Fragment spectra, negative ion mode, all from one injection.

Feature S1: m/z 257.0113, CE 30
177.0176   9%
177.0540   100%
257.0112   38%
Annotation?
Likely formula C10H10O6S ([M-H]-, ion C10H9O6S-). (p = 0.99). Eluted at 54 s.
Peak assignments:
- m/z 177.0176 C9H5O4- (loss of CH4O2S)
- m/z 177.0540 C10H9O3- (loss of SO3)
- m/z 257.0112 C10H9O6S- (precursor)

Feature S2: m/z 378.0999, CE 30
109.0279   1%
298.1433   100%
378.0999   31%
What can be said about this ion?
Likely formula C18H21NO6S ([M-H]-, ion C18H20NO6S-). (p = 0.95). Eluted at 61 s.
Peak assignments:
- m/z 298.1433 C18H20NO3- (loss of SO3)
- m/z 378.0999 C18H20NO6S- (precursor)

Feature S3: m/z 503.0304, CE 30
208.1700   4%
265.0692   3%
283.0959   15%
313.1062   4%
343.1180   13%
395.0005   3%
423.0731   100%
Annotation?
Likely formula C19H20O12S2 ([M-H]-, ion C19H19O12S2-). (p = 0.98). Eluted at 104 s.
Ranked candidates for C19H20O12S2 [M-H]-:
- COc1cc(C2OCC3C(c4ccc(OS(=O)(=O)O)c(O)c4)OCC23)ccc1OS(=O)(=O)O (in silico), p=7%
- COc1cc(C2OCC3C(c4ccc(O)c(OS(=O)(=O)O)c4)OCC23)ccc1OS(=O)(=O)O (in silico), p=6%
- COc1cc(C2OCC3C(c4ccc(OS(=O)(=O)O)c(OS(=O)(=O)O)c4)OCC23)ccc1O (in silico), p=3%
- something else, p=84%
Peak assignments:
- m/z 423.0731 C19H19O9S- (loss of SO3)

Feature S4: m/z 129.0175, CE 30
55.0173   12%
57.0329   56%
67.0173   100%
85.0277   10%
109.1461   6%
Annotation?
Likely formula C5H6O4 ([M-H]-, ion C5H5O4-). (p = 0.98). Eluted at 85 s.
Ranked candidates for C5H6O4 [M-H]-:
- 3-hydroxy-2,3-dihydrofuran-5-carboxylic acid, O=C(O)C1=CC(O)CO1, p=7%
- 5-hydroxy-5-(hydroxymethyl)furan-2-one, O=C1C=CC(O)(CO)O1, p=5%
- O=C(O)C(O)=CC=CO (in silico), p=3%
- something else, p=85%
Peak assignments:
- m/z 55.0173 C3H3O- (loss of C2H2O3)
- m/z 57.0329 C3H5O- (loss of C2O3)
- m/z 67.0173 C4H3O- (loss of CH2O3)
- m/z 85.0277 C4H5O2- (loss of CO2)

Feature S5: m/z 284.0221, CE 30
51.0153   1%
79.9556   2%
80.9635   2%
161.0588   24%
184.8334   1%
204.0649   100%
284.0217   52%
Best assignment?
Likely formula C11H11NO6S ([M-H]-, ion C11H10NO6S-). (p = 0.99). Eluted at 88 s.
Peak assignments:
- m/z 161.0588 C10H9O2- (loss of CHNO4S)
- m/z 204.0649 C11H10NO3- (loss of SO3)
- m/z 284.0217 C11H10NO6S- (precursor)

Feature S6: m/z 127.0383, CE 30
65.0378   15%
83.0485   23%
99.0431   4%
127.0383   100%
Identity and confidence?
The ion is C6H7O3-. (p = 1.00). Eluted at 83 s.
Peak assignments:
- m/z 65.0378 C5H5- (loss of CH2O3)
- m/z 83.0485 C5H7O- (loss of CO2)
- m/z 99.0431 C5H7O2- (loss of CO)
- m/z 127.0383 C6H7O3- (precursor)

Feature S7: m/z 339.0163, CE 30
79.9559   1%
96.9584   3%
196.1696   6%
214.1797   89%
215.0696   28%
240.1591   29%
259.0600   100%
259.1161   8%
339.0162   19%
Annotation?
Likely formula C14H12O8S ([M-H]-, ion C14H11O8S-). (p = 0.99). Eluted at 72 s.
Ranked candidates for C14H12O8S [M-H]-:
- CC1Cc2cc3cc(OS(=O)(=O)O)cc(O)c3c(O)c2C(=O)O1 (in silico), p=9%
- CC(=O)c1c(C)cc2cc(C(=O)O)cc(OS(=O)(=O)O)c2c1O (in silico), p=4%
- CC1Cc2cc3cc(O)cc(OS(=O)(=O)O)c3c(O)c2C(=O)O1 (in silico), p=4%
- something else, p=83%
Peak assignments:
- m/z 215.0696 C13H11O3- (loss of CO5S)
- m/z 259.0600 C14H11O5- (loss of SO3)
- m/z 339.0162 C14H11O8S- (precursor)

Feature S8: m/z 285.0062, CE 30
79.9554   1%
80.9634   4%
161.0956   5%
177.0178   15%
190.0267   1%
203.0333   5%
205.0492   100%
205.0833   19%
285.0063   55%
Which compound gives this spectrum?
Likely formula C11H10O7S ([M-H]-, ion C11H9O7S-). (p = 0.98). Eluted at 75 s.
Peak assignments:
- m/z 177.0178 C9H5O4- (loss of C2H4O3S)
- m/z 203.0333 C11H7O4- (loss of H2O3S)
- m/z 205.0492 C11H9O4- (loss of SO3)
- m/z 285.0063 C11H9O7S- (precursor)

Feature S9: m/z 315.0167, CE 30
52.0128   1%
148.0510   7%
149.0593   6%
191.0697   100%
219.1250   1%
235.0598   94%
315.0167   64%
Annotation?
Likely formula C12H12O8S ([M-H]-, ion C12H11O8S-). (p = 0.99). Eluted at 59 s.
Peak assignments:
- m/z 149.0593 C9H9O2- (loss of C3H2O6S)
- m/z 191.0697 C11H11O3- (loss of CO5S)
- m/z 235.0598 C12H11O5- (loss of SO3)
- m/z 315.0167 C12H11O8S- (precursor)

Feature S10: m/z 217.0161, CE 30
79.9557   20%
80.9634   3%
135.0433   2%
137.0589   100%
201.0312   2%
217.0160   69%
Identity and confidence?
Likely formula C8H10O5S ([M-H]-, ion C8H9O5S-). Class: Organic sulfuric acids and derivatives. (p = 0.86). Eluted at 57 s.
Ranked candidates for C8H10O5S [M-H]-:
- 2-methoxy-4-methylphenol sulfate, COc1cc(C)ccc1OS(=O)(=O)O, p=39%
- something else, p=61%
Peak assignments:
- m/z 137.0589 C8H9O2- (loss of SO3)
- m/z 217.0160 C8H9O5S- (precursor)

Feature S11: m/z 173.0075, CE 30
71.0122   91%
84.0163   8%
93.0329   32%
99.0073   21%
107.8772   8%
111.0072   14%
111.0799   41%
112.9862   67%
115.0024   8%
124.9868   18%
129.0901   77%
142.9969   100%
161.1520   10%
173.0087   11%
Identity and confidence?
The ion is C6H5O6-. Class: Lactones. (p = 1.00). Eluted at 107 s.
Peak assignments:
- m/z 71.0122 C3H3O2- (loss of C3H2O4)
- m/z 99.0073 C4H3O3- (loss of C2H2O3)
- m/z 111.0072 C5H3O3- (loss of CH2O3)
- m/z 112.9862 C4HO4- (loss of C2H4O2)
- m/z 115.0024 C4H3O4- (loss of C2H2O2)
- m/z 142.9969 C5H3O5- (loss of CH2O)
- m/z 173.0087 C6H5O6- (precursor)

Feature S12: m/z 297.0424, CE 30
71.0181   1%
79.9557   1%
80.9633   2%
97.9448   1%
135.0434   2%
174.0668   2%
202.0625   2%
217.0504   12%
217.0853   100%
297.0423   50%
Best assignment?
Likely formula C13H14O6S ([M-H]-, ion C13H13O6S-). (p = 1.00). Eluted at 59 s.
Peak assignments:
- m/z 217.0853 C13H13O3- (loss of SO3)
- m/z 297.0423 C13H13O6S- (precursor)

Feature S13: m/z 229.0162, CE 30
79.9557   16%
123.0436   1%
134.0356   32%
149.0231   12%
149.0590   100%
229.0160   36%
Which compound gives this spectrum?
Likely formula C9H10O5S ([M-H]-, ion C9H9O5S-). Class: Organic sulfuric acids and derivatives. (p = 1.00). Eluted at 65 s.
Ranked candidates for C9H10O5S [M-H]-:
- 4-vinylguaiacol sulfate, C=Cc1ccc(OS(=O)(=O)O)c(OC)c1, p=49%
- something else, p=51%
Peak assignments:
- m/z 134.0356 C8H6O2-•
- m/z 149.0231 C8H5O3- (loss of CH4O2S)
- m/z 149.0590 C9H9O2- (loss of SO3)
- m/z 229.0160 C9H9O5S- (precursor)

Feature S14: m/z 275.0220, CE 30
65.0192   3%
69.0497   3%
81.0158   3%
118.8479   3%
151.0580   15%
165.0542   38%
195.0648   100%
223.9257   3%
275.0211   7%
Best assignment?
Likely formula C10H12O7S ([M-H]-, ion C10H11O7S-). (p = 0.75). Eluted at 81 s.
Peak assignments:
- m/z 165.0542 C9H9O3- (loss of CH2O4S)
- m/z 195.0648 C10H11O4- (loss of SO3)
- m/z 275.0211 C10H11O7S- (precursor)

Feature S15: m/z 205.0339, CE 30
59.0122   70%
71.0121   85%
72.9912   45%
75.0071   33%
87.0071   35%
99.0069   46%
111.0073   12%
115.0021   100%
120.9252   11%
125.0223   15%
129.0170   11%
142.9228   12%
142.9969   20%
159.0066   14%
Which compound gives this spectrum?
The ion is C7H9O7-. (p = 1.00). Eluted at 96 s.
Peak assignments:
- m/z 59.0122 C2H3O2- (loss of C5H6O5)
- m/z 71.0121 C3H3O2- (loss of C4H6O5)
- m/z 72.9912 C2HO3- (loss of C5H8O4)
- m/z 75.0071 C2H3O3- (loss of C5H6O4)
- m/z 87.0071 C3H3O3- (loss of C4H6O4)
- m/z 99.0069 C4H3O3- (loss of C3H6O4)
- m/z 111.0073 C5H3O3- (loss of C2H6O4)
- m/z 115.0021 C4H3O4- (loss of C3H6O3)
- m/z 125.0223 C6H5O3- (loss of CH4O4)
- m/z 129.0170 C5H5O4- (loss of C2H4O3)
- m/z 142.9969 C5H3O5- (loss of C2H6O2)

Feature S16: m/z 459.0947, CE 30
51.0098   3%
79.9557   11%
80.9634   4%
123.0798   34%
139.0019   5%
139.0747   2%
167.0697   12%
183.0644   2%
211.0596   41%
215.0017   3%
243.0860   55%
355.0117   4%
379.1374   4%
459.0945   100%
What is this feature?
Likely formula C19H24O11S ([M-H]-, ion C19H23O11S-). (p = 0.94). Eluted at 62 s.
Peak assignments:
- m/z 80.9634 HO3S-
- m/z 123.0798 C8H11O-
- m/z 167.0697 C9H11O3-
- m/z 183.0644 C9H11O4-
- m/z 211.0596 C10H11O5-
- m/z 215.0017 C4H7O10-
- m/z 243.0860 C11H15O6-
- m/z 355.0117 C14H11O9S- (loss of C5H12O2)
- m/z 379.1374 C19H23O8- (loss of SO3)
- m/z 459.0945 C19H23O11S- (precursor)

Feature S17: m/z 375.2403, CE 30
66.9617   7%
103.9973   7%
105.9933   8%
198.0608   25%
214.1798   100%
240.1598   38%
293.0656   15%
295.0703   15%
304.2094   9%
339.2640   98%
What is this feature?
Likely formula C19H36N2O3 ([M+Cl]-, ion C19H36ClN2O3-). (p = 0.96). Eluted at 73 s.
Ranked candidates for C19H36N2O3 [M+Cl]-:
- CUDA (internal standard), O=C(O)CCCCCCCCCCCNC(=O)NC1CCCCC1, p=8%
- CCC=CCCNC(=O)NCCCCCCCCCCCC(=O)O (in silico), p=3%
- something else, p=89%
Peak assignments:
- m/z 214.1798 C12H24NO2- (loss of C7H12ClNO)
- m/z 240.1598 C13H22NO3- (loss of C6H14ClN)
- m/z 339.2640 C19H35N2O3- (loss of HCl)

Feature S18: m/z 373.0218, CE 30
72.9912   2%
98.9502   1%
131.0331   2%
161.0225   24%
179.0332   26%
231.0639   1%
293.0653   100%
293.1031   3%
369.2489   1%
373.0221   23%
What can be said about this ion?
The ion is C14H13O10S-. Class: Cinnamic acids and derivatives. (p = 0.99). Eluted at 72 s.
Peak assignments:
- m/z 161.0225 C9H5O3-
- m/z 179.0332 C9H7O4- (loss of C5H6O6S)
- m/z 293.0653 C14H13O7- (loss of SO3)
- m/z 373.0221 C14H13O10S- (precursor)

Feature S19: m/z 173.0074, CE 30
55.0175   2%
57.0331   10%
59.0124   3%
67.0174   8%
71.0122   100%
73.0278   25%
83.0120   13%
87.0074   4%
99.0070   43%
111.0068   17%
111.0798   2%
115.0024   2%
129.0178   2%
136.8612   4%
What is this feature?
Likely formula C6H6O6 ([M-H]-, ion C6H5O6-). (p = 0.91). Eluted at 85 s.
Peak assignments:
- m/z 57.0331 C3H5O- (loss of C3O5)
- m/z 67.0174 C4H3O- (loss of C2H2O5)
- m/z 71.0122 C3H3O2- (loss of C3H2O4)
- m/z 73.0278 C3H5O2- (loss of C3O4)
- m/z 83.0120 C4H3O2- (loss of C2H2O4)
- m/z 87.0074 C3H3O3- (loss of C3H2O3)
- m/z 99.0070 C4H3O3- (loss of C2H2O3)
- m/z 111.0068 C5H3O3- (loss of CH2O3)

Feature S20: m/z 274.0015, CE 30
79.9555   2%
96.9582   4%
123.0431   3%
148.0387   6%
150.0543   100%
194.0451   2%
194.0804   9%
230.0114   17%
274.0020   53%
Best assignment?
Likely formula C9H9NO7S ([M-H]-, ion C9H8NO7S-). (p = 0.99). Eluted at 82 s.
Peak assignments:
- m/z 96.9582 HO4S- (loss of C9H7NO3)
- m/z 148.0387 C8H6NO2- (loss of CH2O5S)
- m/z 150.0543 C8H8NO2- (loss of CO5S)
- m/z 230.0114 C8H8NO5S- (loss of CO2)
- m/z 274.0020 C9H8NO7S- (precursor)

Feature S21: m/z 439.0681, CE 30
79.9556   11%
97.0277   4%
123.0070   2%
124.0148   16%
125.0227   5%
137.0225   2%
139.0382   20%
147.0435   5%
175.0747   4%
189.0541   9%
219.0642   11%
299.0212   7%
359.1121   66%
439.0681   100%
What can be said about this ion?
The ion is C19H19O10S-. Another ion of the same compound would help confirm this. (p = 0.93). Eluted at 89 s.
Peak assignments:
- m/z 97.0277 C5H5O2-
- m/z 124.0148 C6H4O3-•
- m/z 125.0227 C6H5O3-
- m/z 139.0382 C7H7O3-
- m/z 147.0435 C9H7O2-
- m/z 175.0747 C11H11O2-
- m/z 189.0541 C11H9O3-
- m/z 219.0642 C12H11O4-
- m/z 299.0212 C12H11O7S- (loss of C7H8O3)
- m/z 359.1121 C19H19O7- (loss of SO3)
- m/z 439.0681 C19H19O10S- (precursor)

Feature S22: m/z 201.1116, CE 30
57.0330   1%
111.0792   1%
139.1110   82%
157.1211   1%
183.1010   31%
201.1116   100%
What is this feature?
Level 2: Sebacic acid | C10H18O4 | [M-H]- | O=C(O)CCCCCCCCC(=O)O. Class: Lipids and lipid-like molecules > Fatty Acyls. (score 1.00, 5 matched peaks). Eluted at 88 s.
Peak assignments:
- m/z 57.0330 C3H5O- (loss of C7H12O3)
- m/z 111.0792 C7H11O- (loss of C3H6O3)
- m/z 139.1110 C9H15O- (loss of CH2O3)
- m/z 157.1211 C9H17O2- (loss of CO2)
- m/z 183.1010 C10H15O3- (loss of H2O)
- m/z 201.1116 C10H17O4- (precursor)

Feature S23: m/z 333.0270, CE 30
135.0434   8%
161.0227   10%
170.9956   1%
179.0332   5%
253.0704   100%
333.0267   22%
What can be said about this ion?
Likely formula C12H14O9S ([M-H]-, ion C12H13O9S-). (p = 0.99). Eluted at 86 s.
Ranked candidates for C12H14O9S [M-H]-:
- O=C(C=Cc1ccc(O)c(O)c1)OCC(CO)OS(=O)(=O)O (in silico), p=7%
- O=C(C=Cc1ccc(O)c(O)c1)OCC(O)COS(=O)(=O)O (in silico), p=5%
- something else, p=88%
Peak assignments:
- m/z 135.0434 C8H7O2- (loss of C4H6O7S)
- m/z 161.0227 C9H5O3- (loss of C3H8O6S)
- m/z 179.0332 C9H7O4- (loss of C3H6O5S)
- m/z 253.0704 C12H13O6- (loss of SO3)
- m/z 333.0267 C12H13O9S- (precursor)

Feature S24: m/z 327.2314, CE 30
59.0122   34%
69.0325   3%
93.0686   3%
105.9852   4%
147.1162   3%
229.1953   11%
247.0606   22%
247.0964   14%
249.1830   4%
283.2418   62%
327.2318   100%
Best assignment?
Lipid FA 22:6 (C22H32O2, [M-H]-); chains and positions are not fixed. (p = 0.91). Eluted at 63 s.
Peak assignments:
- m/z 59.0122 C2H3O2-
- m/z 147.1162 C11H15- (loss of C11H16O2)
- m/z 229.1953 C17H25- (loss of C5H6O2)
- m/z 249.1830 C16H25O2- (loss of C6H6)
- m/z 283.2418 C21H31- (loss of CO2)
- m/z 327.2318 C22H31O2- (precursor)

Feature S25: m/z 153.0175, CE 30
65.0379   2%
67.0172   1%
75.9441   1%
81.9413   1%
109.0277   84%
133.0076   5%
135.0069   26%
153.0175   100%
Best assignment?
Likely formula C7H6O4 ([M-H]-, ion C7H5O4-). (p = 0.90). Eluted at 68 s.
Ranked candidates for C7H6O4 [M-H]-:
- 2,6-Dihydroxybenzoic acid, O=C(O)c1c(O)cccc1O, p=7%
- 3,4,5-trihydroxycyclohepta-2,4,6-trien-1-one, O=c1ccc(O)c(O)c(O)c1, p=7%
- something else, p=86%
Peak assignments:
- m/z 109.0277 C6H5O2- (loss of CO2)
- m/z 153.0175 C7H5O4- (precursor)

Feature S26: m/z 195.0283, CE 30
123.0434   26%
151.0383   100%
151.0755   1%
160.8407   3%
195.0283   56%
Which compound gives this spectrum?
Likely formula C9H8O5 ([M-H]-, ion C9H7O5-). Class: Benzene and substituted derivatives. (p = 0.91). Eluted at 87 s.
Peak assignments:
- m/z 123.0434 C7H7O2- (loss of C2O3)
- m/z 151.0383 C8H7O3- (loss of CO2)
- m/z 195.0283 C9H7O5- (precursor)

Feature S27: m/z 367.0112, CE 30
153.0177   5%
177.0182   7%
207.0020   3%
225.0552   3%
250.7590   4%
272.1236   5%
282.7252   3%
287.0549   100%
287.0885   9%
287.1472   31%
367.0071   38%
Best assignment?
Likely formula C15H12O9S ([M-H]-, ion C15H11O9S-). (p = 0.97). Eluted at 76 s.
Peak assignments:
- m/z 153.0177 C7H5O4-
- m/z 177.0182 C9H5O4- (loss of C6H6O5S)
- m/z 287.0549 C15H11O6- (loss of SO3)
- m/z 367.0071 C15H11O9S- (precursor)

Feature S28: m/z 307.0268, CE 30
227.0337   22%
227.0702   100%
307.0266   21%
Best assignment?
Likely formula C14H12O6S ([M-H]-, ion C14H11O6S-). (p = 0.99). Eluted at 59 s.
Ranked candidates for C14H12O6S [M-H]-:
- Sulisobenzone, COc1cc(O)c(C(=O)c2ccccc2)cc1S(=O)(=O)O, p=8%
- COc1ccc(C(=O)c2ccc(OS(=O)(=O)O)cc2)cc1 (in silico), p=7%
- Resveratrol 3-sulfate, O=S(=O)(O)Oc1cc(O)cc(C=Cc2ccc(O)cc2)c1, p=4%
- something else, p=81%
Peak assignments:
- m/z 227.0337 C13H7O4- (loss of CH4O2S)
- m/z 227.0702 C14H11O3- (loss of SO3)
- m/z 307.0266 C14H11O6S- (precursor)

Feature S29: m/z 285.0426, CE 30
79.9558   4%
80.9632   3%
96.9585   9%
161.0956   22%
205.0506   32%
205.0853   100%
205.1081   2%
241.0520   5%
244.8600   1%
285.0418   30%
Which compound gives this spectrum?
Likely formula C12H14O6S ([M-H]-, ion C12H13O6S-). Class: Organic sulfuric acids and derivatives. (p = 0.99). Eluted at 74 s.
Ranked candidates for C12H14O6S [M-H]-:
- CC(C)=CCc1cc(C(=O)O)ccc1OS(=O)(=O)O (in silico), p=20%
- (1-butyl-3-oxo-2-benzofuran-1-yl) hydrogen sulfate, CCCCC1(OS(=O)(=O)O)OC(=O)c2ccccc21, p=6%
- something else, p=74%
Peak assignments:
- m/z 96.9585 HO4S- (loss of C12H12O2)
- m/z 161.0956 C11H13O- (loss of CO5S)
- m/z 205.0853 C12H13O3- (loss of SO3)
- m/z 241.0520 C11H13O4S- (loss of CO2)
- m/z 285.0418 C12H13O6S- (precursor)

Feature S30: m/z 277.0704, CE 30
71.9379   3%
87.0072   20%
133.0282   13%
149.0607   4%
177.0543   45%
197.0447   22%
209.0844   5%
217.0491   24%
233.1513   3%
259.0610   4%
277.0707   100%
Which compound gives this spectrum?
The ion is C14H13O6-. (p = 0.99). Eluted at 74 s.
Peak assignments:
- m/z 87.0072 C3H3O3- (loss of C11H10O3)
- m/z 133.0282 C8H5O2- (loss of C6H8O4)
- m/z 177.0543 C10H9O3- (loss of C4H4O3)
- m/z 197.0447 C9H9O5- (loss of C5H4O)
- m/z 217.0491 C12H9O4- (loss of C2H4O2)
- m/z 277.0707 C14H13O6- (precursor)

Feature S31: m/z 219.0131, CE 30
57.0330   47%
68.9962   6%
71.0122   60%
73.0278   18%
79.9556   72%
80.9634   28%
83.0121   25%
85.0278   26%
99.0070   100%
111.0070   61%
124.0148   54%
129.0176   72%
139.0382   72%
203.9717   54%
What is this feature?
The ion is C7H7O8-. (p = 0.91). Eluted at 85 s.
Peak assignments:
- m/z 57.0330 C3H5O- (loss of C4H2O7)
- m/z 68.9962 C3HO2- (loss of C4H6O6)
- m/z 71.0122 C3H3O2- (loss of C4H4O6)
- m/z 73.0278 C3H5O2- (loss of C4H2O6)
- m/z 83.0121 C4H3O2- (loss of C3H4O6)
- m/z 85.0278 C4H5O2- (loss of C3H2O6)
- m/z 99.0070 C4H3O3- (loss of C3H4O5)
- m/z 111.0070 C5H3O3- (loss of C2H4O5)
- m/z 124.0148 C6H4O3-•
- m/z 129.0176 C5H5O4- (loss of C2H2O4)

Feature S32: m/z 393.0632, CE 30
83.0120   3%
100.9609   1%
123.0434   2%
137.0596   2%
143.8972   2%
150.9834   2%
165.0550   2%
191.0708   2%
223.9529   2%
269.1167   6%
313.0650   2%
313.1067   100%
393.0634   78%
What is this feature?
Likely formula C18H18O8S ([M-H]-, ion C18H17O8S-). Class: Furanoid lignans. (p = 0.95). Eluted at 90 s.
Peak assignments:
- m/z 269.1167 C17H17O3- (loss of CO5S)
- m/z 313.1067 C18H17O5- (loss of SO3)
- m/z 393.0634 C18H17O8S- (precursor)

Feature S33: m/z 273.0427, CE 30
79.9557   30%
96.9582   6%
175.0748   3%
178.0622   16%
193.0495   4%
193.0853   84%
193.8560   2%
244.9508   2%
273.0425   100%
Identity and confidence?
Likely formula C11H14O6S ([M-H]-, ion C11H13O6S-). Class: Organic sulfuric acids and derivatives. (p = 0.99). Eluted at 84 s.
Ranked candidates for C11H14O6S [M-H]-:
- [4-(4-hydroxybut-1-enyl)-2-methoxyphenyl] hydrogen sulfate, COc1cc(C=CCCO)ccc1OS(=O)(=O)O, p=11%
- COc1cc(C=CC(C)O)ccc1OS(=O)(=O)O (in silico), p=6%
- something else, p=83%
Peak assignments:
- m/z 96.9582 HO4S- (loss of C11H12O2)
- m/z 178.0622 C10H10O3-•
- m/z 193.0495 C10H9O4- (loss of CH4O2S)
- m/z 193.0853 C11H13O3- (loss of SO3)
- m/z 273.0425 C11H13O6S- (precursor)

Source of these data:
MS platform: Thermo Q Exactive Plus Orbitrap
Run type: pooled QC
Method: HILIC, negative mode
Run details: material: Jejunum
Title: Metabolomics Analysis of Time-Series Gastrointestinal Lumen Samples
